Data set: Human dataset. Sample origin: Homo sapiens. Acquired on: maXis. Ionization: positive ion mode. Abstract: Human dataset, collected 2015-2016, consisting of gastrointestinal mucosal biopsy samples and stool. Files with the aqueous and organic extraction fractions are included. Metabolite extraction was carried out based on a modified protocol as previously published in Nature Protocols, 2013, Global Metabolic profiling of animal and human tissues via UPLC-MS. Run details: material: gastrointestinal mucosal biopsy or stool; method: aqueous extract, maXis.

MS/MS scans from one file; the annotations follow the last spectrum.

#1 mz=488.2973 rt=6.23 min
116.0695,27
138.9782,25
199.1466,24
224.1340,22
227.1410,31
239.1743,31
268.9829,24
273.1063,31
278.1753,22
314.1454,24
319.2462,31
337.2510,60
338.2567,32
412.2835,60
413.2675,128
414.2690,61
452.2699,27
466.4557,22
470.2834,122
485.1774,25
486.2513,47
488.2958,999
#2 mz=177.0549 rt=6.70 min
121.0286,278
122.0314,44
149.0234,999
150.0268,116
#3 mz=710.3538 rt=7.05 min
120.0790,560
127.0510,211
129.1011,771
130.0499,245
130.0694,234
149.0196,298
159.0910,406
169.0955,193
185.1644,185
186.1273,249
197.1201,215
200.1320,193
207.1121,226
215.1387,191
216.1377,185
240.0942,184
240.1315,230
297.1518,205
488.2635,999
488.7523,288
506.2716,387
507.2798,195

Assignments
1 (488.2973): Fragments: 470.2834 C26H41NNaO5+, 319.2462 C17H35O5+, 199.1466 C15H19+, 116.0695 C5H10NO2+. [M+Na]+ of C26H43NO6: glycocholic acid, CC(CCC(=O)NCC(=O)O)C1CCC2C3C(O)CC4CC(O)CCC4(C)C3CC(O)C12C, or an isomer much like it. Class: Steroids and steroid derivatives.
Candidates for C26H43NO6 [M+Na]+, with the chance of each: glycocholic acid, CC(CCC(=O)NCC(=O)O)C1CCC2C3C(O)CC4CC(O)CCC4(C)C3CC(O)C12C (0.48) | CC(CCC(=O)NCC(=O)O)C1CCC2C3(O)CCC4CC(O)CCC4(C)C3CC(O)C12C (0.07) | CC(CCC(=O)NCC(=O)O)C1CCC2C3CC(O)C4CC(O)CCC4(C)C3CC(O)C12C (0.03) | glycohyocholic acid, CC(CCC(=O)NCC(=O)O)C1CCC2C3C(O)C(O)C4CC(O)CCC4(C)C3CCC12C (0.03) | none of these (0.39)
2 (177.0549): The ion is C10H9O3+.
Candidates for C10H10O4 [M+H-H2O]+, with the chance of each: Monoethyl phthalate, CCOC(=O)c1ccccc1C(=O)O (0.22) | none of these (0.78)
3 (710.3538): Level 4: C38H44FN9O4 | [M+H]+.
